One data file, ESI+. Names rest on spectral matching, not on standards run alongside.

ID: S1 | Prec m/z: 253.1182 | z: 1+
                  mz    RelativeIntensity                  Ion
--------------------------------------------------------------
              87.055                    3           C3H7N2O+
             103.054                    2
             120.081                  100            C8H10N+
             131.049                    2             C9H7O+
             144.081                    3           C10H10N+
             162.091                    3          C10H12NO+
             166.087                   72          C9H12NO2+
             207.113                   20        C11H15N2O2+
             235.108                    5        C12H15N2O3+
             253.119                   11 C12H17N2O4+ precursor
ID: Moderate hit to Ser-phe, NC(CO)C(=O)NC(Cc1ccccc1)C(=O)O; C12H16N2O4 as [M+H]+. The formula is firmer than the structure. RT = 5.1 min

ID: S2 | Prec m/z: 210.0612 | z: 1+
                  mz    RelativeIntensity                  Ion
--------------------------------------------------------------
              81.034                   18             C5H5O+
              84.045                   51
              87.044                   32            C4H7O2+
             108.081                   14
             118.050                   14
             122.060                   15
             124.076                   36
             129.018                  100            C5H5O4+
             136.076                   23
             139.003                   35
             147.029                   38            C5H7O5+
             150.055                   33
             150.091                   14
             157.013                   50            C6H5O5+
             164.070                   37
             164.107                   29
             192.065                   32
             192.102                   59
ID: The ion is C6H12NO7+. RT = 5.1 min

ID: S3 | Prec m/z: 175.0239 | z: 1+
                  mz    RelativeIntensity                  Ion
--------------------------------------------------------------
              72.081                    2
              87.008                   16            C3H3O3+
              91.054                    3
             111.008                   63            C5H3O3+
             115.003                   11            C4H3O4+
             127.039                    2
             129.018                  100            C5H5O4+
             130.065                    8
             132.044                    5
             139.003                   85
             157.013                   21            C6H5O5+
             157.077                    5
             158.060                    9
ID: The ion is C6H7O6+. RT = 5.1 min

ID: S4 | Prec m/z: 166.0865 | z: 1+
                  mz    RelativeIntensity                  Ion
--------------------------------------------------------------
              80.050                   11             C5H6N+
              87.044                    7            C4H7O2+
              95.049                    3
             103.054                    7              C8H7+
             107.049                    2
             108.045                    4            C6H6NO+
             110.060                    3
             111.002                    3
             120.081                  100            C8H10N+
             122.060                    2
             124.048                    2
             124.076                    2
             131.049                    3
             136.076                   25           C8H10NO+
             138.055                    3
             138.091                    4
             148.076                    7           C9H10NO+
             166.086                   90 C9H12NO2+ precursor
ID: The ion is C9H12NO2+. May be an in-source fragment of S1. RT = 5.1 min

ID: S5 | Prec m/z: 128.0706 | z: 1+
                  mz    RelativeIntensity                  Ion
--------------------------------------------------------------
              71.049                    1
              72.053                    2
              80.050                    5             C5H6N+
              81.034                    2
              82.029                    2
              82.037                    5
              82.065                   68             C5H8N+
              83.049                    4             C5H7O+
              84.045                    3            C4H6NO+
              86.060                    2
              87.008                    4
             100.048                    4
             100.076                   16           C5H10NO+
             105.003                    2
             110.032                    9
             110.060                   21            C6H8NO+
             111.044                    3            C6H7O2+
             128.071                  100 C6H10NO2+ precursor
ID: The ion is C6H10NO2+. RT = 5.1 min

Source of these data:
Species: Solanum lycopersicum
Instrument: Q Exactive
Study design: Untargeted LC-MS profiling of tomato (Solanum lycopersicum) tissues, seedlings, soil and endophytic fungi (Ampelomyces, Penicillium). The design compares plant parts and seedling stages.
Material: Placenta
Extract: methanol-water (1:1)
Method: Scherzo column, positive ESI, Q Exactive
Project: Tomato Endophyte Positive Mode
Repository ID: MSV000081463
